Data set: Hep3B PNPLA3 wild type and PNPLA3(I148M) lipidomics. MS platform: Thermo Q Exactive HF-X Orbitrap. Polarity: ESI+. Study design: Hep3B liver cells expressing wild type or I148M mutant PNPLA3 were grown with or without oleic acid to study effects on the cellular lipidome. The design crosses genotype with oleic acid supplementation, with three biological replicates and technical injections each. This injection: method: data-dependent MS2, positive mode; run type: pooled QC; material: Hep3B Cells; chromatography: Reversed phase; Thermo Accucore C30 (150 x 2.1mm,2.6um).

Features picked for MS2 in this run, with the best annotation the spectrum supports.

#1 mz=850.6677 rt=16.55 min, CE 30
main peaks, 25-100% | 184.0731 [C5H15NO4P+]
other peaks, 0-25% | 302.7991, 657.9777, 702.0825, 516.3217, 145.1661, 506.4929 [C33H64NO2+], 494.7787, 308.3421, 85.9327, 374.6622, 370.6652, 104.9937
Interpretation: [M+H]+ of PC O-42:5, C50H92NO7P (rule-based lipid annotation).

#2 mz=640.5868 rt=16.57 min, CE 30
main peaks, 25-100% | 339.2888, 341.3043
other peaks, 0-25% | 95.0858 [C7H11+], 605.5490, 57.0705 [C4H9+], 81.0703 [C6H9+], 83.0860 [C6H11+], 71.0860 [C5H11+], 109.1013 [C8H13+], 97.1015 [C7H13+], 135.1168 [C10H15+], 85.1015 [C6H13+], 121.1011 [C9H13+], 67.0548 [C5H7+], 123.1167 [C9H15+], 302.7845, 265.2520, 149.1324 [C11H17+], 69.0704 [C5H9+], 111.1172 [C8H15+], 151.1479 [C11H19+], 285.2787 [C18H37O2+]
Interpretation: diacylglycerol; DG 18:0_18:1; C39H74O5; [M+NH4]+.

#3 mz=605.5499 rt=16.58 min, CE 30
main peaks, 25-100% | 95.0858 [C7H11+], 81.0703 [C6H9+], 71.0861 [C5H11+], 57.0705 [C4H9+], 109.1013 [C8H13+], 83.0859 [C6H11+], 85.1016 [C6H13+], 69.0705 [C5H9+], 97.1015 [C7H13+], 605.5493 [precursor], 67.0548 [C5H7+], 121.1013 [C9H13+], 111.1169 [C8H15+], 135.1167 [C10H15+], 123.1170 [C9H15+], 302.7946
other peaks, 0-25% | 55.0549 [C4H7+], 149.1323 [C11H17+], 265.2516, 93.0702 [C7H9+], 125.1324 [C9H17+], 163.1477 [C12H19+]
Interpretation: The ion is C39H73O4+. Likely class: Glycerolipids. Estimated probability 1.00. Co-elutes with 2, which gives this ion as a fragment: possibly formed in the source.

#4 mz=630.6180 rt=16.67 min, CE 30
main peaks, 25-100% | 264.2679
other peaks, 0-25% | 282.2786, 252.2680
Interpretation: Lipid: Cer 18:1;O2/24:1 (C42H81NO3, [M+H-H2O]+).

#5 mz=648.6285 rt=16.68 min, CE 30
main peaks, 25-100% | 264.2680
other peaks, 0-25% | 282.2788 [C18H36NO+], 252.2681 [C17H34N+], 302.7879
Interpretation: [M+H]+ of Cer 18:1;O2/24:1, C42H81NO3 (rule-based lipid annotation).

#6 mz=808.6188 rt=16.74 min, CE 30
main peaks, 25-100% | 302.7936, 184.0726 [C9H12O4+•], 81.0703 [C6H9+], 183.0982, 485.5894, 209.2646, 60.9420, 213.2484, 206.2101, 160.8599, 196.0844
Interpretation: Formula only (level 4): ion C47H87NO7P+; adduct uncertain.

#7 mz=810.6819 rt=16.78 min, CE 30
main peaks, 25-100% | 264.2684 [C18H34N+], 302.7893, 184.0732
other peaks, 0-25% | 252.2682 [C17H34N+], 329.3376, 260.8960, 302.8073
Interpretation: Fragments are those of a hexosylceramide. Mass fits HexCer 18:1;O2/24:1, C48H91NO8, as [M+H]+.

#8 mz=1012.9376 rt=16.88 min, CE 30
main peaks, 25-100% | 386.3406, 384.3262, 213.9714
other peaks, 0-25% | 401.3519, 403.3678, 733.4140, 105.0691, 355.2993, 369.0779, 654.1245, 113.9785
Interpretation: Unassigned.

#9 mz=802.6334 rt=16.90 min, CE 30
main peaks, 25-100% | 184.0730 [C5H15NO4P+]
other peaks, 0-25% | 185.0765, 86.0967
Interpretation: Lipid PC 37:1 (C45H88NO8P, [M+H]+); chains and positions are not fixed. Estimated probability 0.99.

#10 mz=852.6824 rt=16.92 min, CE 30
main peaks, 25-100% | 184.0729 [C5H15NO4P+]
other peaks, 0-25% | 302.7856, 797.4503, 302.8037, 62.0906, 641.3964, 549.5556, 136.0747, 98.8679, 581.8288, 115.9988 [C3H2NO4+], 711.8538, 819.1208, 231.9056, 196.1166
Interpretation: ether phosphatidylcholine; PC O-42:4; C50H94NO7P; [M+H]+.

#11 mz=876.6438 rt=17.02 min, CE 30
main peaks, 25-100% | 184.0730 [C5H15NO4P+]
other peaks, 0-25% | 302.7863, 302.8037, 207.9388, 843.9114, 414.1002, 208.8356, 283.2866, 534.5624 [C36H72NO+], 93.0702 [C7H9+], 103.9297, 315.6942, 459.2737
Interpretation: The ion is best explained as C51H91NO8P+.

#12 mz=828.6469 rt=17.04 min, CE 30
main peaks, 25-100% | 184.0730 [C5H15NO4P+], 687.6282 [C45H83O4+], 302.7903
other peaks, 0-25% | 95.0857 [C7H11+], 83.0861 [C6H11+], 81.0703 [C6H9+], 109.1013 [C8H13+], 97.1015 [C7H13+], 121.1012 [C9H13+], 69.0704 [C5H9+], 322.9371, 546.4794, 444.2592, 810.9254, 661.7808, 649.8173, 135.1164 [C10H15+], 138.8585
Interpretation: The ion is C47H91NO8P+. Estimated probability 1.00.

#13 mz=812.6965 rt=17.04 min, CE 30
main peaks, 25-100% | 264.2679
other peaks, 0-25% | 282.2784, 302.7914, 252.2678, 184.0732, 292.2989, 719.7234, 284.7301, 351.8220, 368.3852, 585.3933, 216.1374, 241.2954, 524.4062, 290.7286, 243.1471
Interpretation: Head-group and chain ions give hexosylceramide: HexCer 18:1;O2/24:0, C48H93NO8, [M+H]+.

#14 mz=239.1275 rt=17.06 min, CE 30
main peaks, 25-100% | 163.0752 [C10H11O2+], 105.0337 [C7H5O+], 59.0498 [C3H7O+], 89.0602 [C4H9O2+]
other peaks, 0-25% | 95.0857 [C7H11+], 198.7643, 86.8754, 101.8996, 62.9836, 85.9635, 99.9801 [C3O4+•]
Interpretation: Likely formula C13H18O4 ([M+H]+, ion C13H19O4+). Estimated probability 0.94.
Chance of each structure for C13H18O4 [M+H]+: 2-[2-(2-methoxyethoxy)ethoxy]-1-phenylethanone, COCCOCCOCC(=O)c1ccccc1 14% | 1-(2-hydroxypropoxy)propan-2-yl benzoate, CC(O)COCC(C)OC(=O)c1ccccc1 9% | none of these 77%

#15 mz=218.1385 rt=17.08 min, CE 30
main peaks, 25-100% | 151.0749 [C9H11O2+], 123.0804 [C8H11O+], 183.1011 [C10H15O3+], 195.0198
other peaks, 0-25% | 159.8192, 184.1836, 82.8907, 106.0362, 202.0950, 96.0814 [C6H10N+], 68.0298
Interpretation: The ion is C10H20NO4+. Estimated probability 0.92.

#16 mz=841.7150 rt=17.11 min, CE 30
main peaks, 25-100% | 184.0731 [C5H15NO4P+]
other peaks, 0-25% | 302.7876, 86.0968
Interpretation: sphingomyelin; SM 44:2;O2; C49H97N2O6P; [M+H]+.

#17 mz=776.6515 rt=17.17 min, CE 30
main peaks, 25-100% | 184.0730 [C5H15NO4P+]
other peaks, 0-25% | 302.7949, 114.1279 [C7H16N+], 74.0969 [C4H12N+], 700.9947, 458.1178, 471.2932, 474.4575, 654.8412, 505.7435, 352.3193, 291.0768, 82.0571, 687.0421, 234.0122, 99.9226, 144.1467
Interpretation: ether phosphatidylcholine; PC O-36:0; C44H90NO7P; [M+H]+.

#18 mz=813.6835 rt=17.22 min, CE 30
main peaks, 25-100% | 184.0730 [C5H15NO4P+]
other peaks, 0-25% | 86.0969 [C5H12N+], 302.8006, 302.7809, 432.1284, 747.3016, 64.9295, 207.7964, 370.6949, 347.0269, 74.9164, 105.0763, 132.0533, 62.9307, 108.9584, 118.1002
Interpretation: SM 42:2;O2, C47H93N2O6P, [M+H]+; sphingomyelin by its class-specific fragments. Only the total of carbons and double bonds is known.

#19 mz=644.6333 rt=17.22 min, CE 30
main peaks, 25-100% | 264.2680, 278.2832
other peaks, 0-25% | 282.2789 [C18H36NO+], 296.2939, 133.0856, 89.0601, 252.2688 [C17H34N+], 302.7911, 292.2986, 234.2059, 641.1620, 266.1327, 529.2953, 280.2772, 129.1629
Interpretation: [M+H-H2O]+ of Cer 18:1;O2/25:1, C43H83NO3 (rule-based lipid annotation).

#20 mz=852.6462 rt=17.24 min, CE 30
main peaks, 25-100% | 184.0729 [C5H15NO4P+]
other peaks, 0-25% | 214.1431, 425.3980, 302.7941, 531.8638, 454.7963, 86.0967 [C5H12N+], 95.0859 [C7H11+], 325.3318, 607.3271, 177.1040, 75.0569, 463.3321, 266.9497, 85.1015
Interpretation: The ion is C49H91NO8P+. Estimated probability 0.92.
